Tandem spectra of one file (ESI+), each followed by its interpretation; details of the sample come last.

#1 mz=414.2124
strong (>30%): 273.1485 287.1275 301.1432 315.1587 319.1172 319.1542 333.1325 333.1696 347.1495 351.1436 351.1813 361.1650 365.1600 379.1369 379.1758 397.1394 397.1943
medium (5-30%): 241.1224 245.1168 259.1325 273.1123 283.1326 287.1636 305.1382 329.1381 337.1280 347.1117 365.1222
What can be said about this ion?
Ion C20H32NO8+, likely [M+NH4]+ of C20H28O8; structure open. Estimated probability 0.98. It comes off at 6.3 min.

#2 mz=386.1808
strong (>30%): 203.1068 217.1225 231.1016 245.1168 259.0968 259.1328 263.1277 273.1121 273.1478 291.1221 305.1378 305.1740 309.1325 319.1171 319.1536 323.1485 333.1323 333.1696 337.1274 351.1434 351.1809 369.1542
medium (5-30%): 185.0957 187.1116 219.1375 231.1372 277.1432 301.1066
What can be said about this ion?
Peaks explained: 351.1434 C18H23O7+, 291.1221 C16H19O5+. Ion C18H28NO8+, likely [M+NH4]+ of C18H24O8; structure open. Estimated probability 0.99. It comes off at 6.5 min.

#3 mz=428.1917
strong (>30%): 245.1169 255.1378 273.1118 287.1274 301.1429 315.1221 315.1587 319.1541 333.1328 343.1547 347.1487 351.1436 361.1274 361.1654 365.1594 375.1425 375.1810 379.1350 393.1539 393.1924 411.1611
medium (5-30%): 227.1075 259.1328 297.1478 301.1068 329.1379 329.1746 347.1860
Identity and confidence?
Ion C20H30NO9+, likely [M+NH4]+ of C20H26O9; structure open. Estimated probability 0.96. It comes off at 6.3 min.

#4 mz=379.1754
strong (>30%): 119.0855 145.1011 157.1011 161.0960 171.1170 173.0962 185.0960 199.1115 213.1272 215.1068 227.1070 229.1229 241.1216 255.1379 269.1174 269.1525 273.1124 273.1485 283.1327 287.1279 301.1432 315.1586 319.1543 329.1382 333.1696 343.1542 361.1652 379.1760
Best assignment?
Main product ions: 361.1652 C20H25O6+, 315.1586 C19H23O4+, 301.1432 C18H21O4+, 255.1379 C17H19O2+. Ion formula C20H27O7+; adduct and structure open. Estimated probability 1.00. It comes off at 6.2 min.

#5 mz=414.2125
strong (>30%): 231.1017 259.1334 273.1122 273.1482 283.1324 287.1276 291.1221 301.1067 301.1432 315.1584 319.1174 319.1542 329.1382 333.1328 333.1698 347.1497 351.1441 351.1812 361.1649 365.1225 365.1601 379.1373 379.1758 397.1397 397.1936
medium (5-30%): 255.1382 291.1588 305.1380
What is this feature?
Ion C20H32NO8+, likely [M+NH4]+ of C20H28O8; structure open. Estimated probability 0.99. It comes off at 6.2 min.

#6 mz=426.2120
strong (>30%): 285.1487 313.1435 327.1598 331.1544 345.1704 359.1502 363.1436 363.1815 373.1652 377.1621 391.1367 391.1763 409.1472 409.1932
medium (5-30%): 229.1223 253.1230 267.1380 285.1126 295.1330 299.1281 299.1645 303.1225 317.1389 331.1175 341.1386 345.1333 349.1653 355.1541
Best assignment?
Ion C21H32NO8+, likely [M+NH4]+ of C21H28O8; structure open. Estimated probability 0.96. It comes off at 6.3 min.

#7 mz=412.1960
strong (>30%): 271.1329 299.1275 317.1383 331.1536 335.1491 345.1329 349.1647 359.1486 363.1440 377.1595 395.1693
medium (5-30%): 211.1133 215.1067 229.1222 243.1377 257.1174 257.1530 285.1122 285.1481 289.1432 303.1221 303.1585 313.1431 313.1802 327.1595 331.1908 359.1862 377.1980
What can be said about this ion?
Peaks explained: 395.1693 C20H27O8+, 377.1595 C20H25O7+, 359.1486 C20H23O6+, 349.1647 C19H25O6+, 331.1536 C19H23O5+, 317.1383 C18H21O5+. Ion C20H30NO8+, likely [M+NH4]+ of C20H26O8; structure open. Estimated probability 0.91. It comes off at 6.4 min.

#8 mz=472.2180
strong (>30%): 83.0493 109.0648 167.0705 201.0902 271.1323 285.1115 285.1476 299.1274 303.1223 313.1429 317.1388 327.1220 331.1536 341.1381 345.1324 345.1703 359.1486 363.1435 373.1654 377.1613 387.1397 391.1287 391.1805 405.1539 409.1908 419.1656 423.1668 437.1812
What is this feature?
Ion C22H34NO10+, likely [M+NH4]+ of C22H30O10; structure open. Estimated probability 0.91. It comes off at 6.4 min.

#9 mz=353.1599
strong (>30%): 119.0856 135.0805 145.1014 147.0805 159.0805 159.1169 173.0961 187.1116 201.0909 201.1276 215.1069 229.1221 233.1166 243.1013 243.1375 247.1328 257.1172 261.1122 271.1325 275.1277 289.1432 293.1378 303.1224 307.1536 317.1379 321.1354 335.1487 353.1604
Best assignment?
Ion formula C18H25O7+; adduct and structure open. Estimated probability 1.00. It comes off at 6.2 min.

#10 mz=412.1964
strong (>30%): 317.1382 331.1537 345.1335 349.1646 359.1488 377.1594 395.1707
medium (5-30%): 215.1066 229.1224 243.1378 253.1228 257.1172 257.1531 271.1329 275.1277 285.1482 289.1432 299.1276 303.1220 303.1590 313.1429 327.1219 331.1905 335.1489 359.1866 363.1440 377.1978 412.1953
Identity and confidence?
Ion C20H30NO8+, likely [M+NH4]+ of C20H26O8; structure open. Estimated probability 0.96. It comes off at 6.3 min.

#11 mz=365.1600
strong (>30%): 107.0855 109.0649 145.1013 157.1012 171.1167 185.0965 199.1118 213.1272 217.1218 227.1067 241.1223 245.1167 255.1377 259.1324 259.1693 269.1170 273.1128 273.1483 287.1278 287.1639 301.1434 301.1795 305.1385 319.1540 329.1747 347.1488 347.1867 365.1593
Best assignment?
Assigned ions: 347.1488 C19H23O6+, 287.1278 C17H19O4+. Ion formula C19H25O7+; adduct and structure open. Estimated probability 1.00. It comes off at 6.3 min.

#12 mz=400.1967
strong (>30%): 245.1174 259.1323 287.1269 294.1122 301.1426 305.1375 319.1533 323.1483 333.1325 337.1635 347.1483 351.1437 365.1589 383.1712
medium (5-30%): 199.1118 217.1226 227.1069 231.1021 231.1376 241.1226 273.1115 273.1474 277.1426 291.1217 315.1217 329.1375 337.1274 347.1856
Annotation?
Ion C19H30NO8+, likely [M+NH4]+ of C19H26O8; structure open. Estimated probability 0.97. It comes off at 6.3 min.

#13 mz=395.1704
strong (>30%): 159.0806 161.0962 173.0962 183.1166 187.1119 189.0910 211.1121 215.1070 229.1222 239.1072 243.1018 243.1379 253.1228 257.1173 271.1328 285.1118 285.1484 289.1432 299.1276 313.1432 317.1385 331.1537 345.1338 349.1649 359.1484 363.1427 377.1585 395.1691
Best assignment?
Ion formula C20H27O8+; adduct and structure open. Estimated probability 1.00. It comes off at 6.3 min.

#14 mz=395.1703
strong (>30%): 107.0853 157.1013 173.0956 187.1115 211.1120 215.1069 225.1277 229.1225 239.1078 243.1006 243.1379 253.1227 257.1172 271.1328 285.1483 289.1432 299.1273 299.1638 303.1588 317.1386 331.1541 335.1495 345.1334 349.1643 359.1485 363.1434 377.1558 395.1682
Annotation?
Main product ions: 317.1386 C18H21O5+, 271.1328 C17H19O3+, 257.1172 C16H17O3+. Ion C20H27O8+, likely [M+H]+ of C20H26O8; structure open. Estimated probability 0.95. It comes off at 6.5 min.

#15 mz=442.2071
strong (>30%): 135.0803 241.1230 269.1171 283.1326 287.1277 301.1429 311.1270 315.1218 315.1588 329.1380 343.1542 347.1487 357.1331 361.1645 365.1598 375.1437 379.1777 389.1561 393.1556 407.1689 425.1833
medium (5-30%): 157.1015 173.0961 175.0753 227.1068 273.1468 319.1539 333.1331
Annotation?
Ion formula C21H32NO9+; adduct and structure open. Estimated probability 1.00. It comes off at 6.4 min.

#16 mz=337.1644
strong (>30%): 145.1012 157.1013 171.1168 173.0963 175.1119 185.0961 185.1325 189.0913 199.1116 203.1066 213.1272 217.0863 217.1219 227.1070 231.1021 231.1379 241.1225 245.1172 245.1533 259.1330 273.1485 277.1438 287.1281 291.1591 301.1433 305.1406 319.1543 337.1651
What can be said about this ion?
Ion formula C18H25O6+; adduct and structure open. Estimated probability 1.00. It comes off at 6.5 min.

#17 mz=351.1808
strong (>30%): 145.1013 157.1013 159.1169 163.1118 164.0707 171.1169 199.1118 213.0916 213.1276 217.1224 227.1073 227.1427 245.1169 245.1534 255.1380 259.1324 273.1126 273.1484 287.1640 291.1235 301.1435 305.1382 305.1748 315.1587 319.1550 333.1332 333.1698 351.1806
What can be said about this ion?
Fragments: 333.1698 C19H25O5+, 273.1484 C17H21O3+, 255.1380 C17H19O2+. Ion formula C19H27O6+; adduct and structure open. Estimated probability 1.00. It comes off at 6.3 min.

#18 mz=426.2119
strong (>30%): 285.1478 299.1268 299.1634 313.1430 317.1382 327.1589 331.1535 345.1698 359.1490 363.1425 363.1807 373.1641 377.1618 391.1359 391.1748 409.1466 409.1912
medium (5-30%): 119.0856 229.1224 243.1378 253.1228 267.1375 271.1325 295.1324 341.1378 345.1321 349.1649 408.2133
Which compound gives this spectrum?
Ion C21H32NO8+, likely [M+NH4]+ of C21H28O8; structure open. Estimated probability 0.96. It comes off at 6.5 min.

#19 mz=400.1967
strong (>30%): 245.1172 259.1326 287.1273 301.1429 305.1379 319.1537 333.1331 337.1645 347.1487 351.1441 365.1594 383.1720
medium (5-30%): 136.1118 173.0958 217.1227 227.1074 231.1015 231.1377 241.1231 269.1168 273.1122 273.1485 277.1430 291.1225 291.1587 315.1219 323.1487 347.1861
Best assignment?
Peaks explained: 365.1594 C19H25O7+, 347.1487 C19H23O6+, 305.1379 C17H21O5+. Ion C19H30NO8+, likely [M+NH4]+ of C19H26O8; structure open. Estimated probability 0.97. It comes off at 6.4 min.

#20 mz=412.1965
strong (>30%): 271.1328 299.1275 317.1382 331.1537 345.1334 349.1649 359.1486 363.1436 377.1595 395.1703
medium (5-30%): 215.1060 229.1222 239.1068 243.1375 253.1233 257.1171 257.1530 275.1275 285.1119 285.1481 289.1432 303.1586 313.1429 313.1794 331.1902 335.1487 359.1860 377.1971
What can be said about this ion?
Assigned ions: 395.1703 C20H27O8+, 377.1595 C20H25O7+. Ion C20H30NO8+, likely [M+NH4]+ of C20H26O8; structure open. Estimated probability 0.95. It comes off at 6.3 min.

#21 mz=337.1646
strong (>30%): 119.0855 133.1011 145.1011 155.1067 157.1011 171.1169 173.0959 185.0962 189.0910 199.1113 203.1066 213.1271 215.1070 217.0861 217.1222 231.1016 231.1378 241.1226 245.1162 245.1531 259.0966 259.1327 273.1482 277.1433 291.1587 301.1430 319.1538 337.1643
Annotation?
Fragment formulas: 319.1538 C18H23O5+, 273.1482 C17H21O3+, 259.1327 C16H19O3+. Ion formula C18H25O6+; adduct and structure open. Estimated probability 1.00. It comes off at 6.4 min.

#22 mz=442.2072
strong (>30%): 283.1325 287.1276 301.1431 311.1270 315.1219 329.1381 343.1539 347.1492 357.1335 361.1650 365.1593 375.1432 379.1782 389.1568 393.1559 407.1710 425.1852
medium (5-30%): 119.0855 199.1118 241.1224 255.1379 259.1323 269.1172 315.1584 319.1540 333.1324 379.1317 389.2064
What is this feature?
Main product ions: 407.1710 C21H27O8+, 375.1432 C20H23O7+, 347.1492 C19H23O6+. Ion C21H32NO9+, likely [M+NH4]+ of C21H28O9; structure open. Estimated probability 0.96. It comes off at 6.3 min.

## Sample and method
Source given for the study: environmental samples
MS platform: Q Exactive
Material: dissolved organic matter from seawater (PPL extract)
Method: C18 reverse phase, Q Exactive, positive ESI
Extract: solid phase extraction (PPL), methanol
Project: Lab ETNP 2017 and 2018
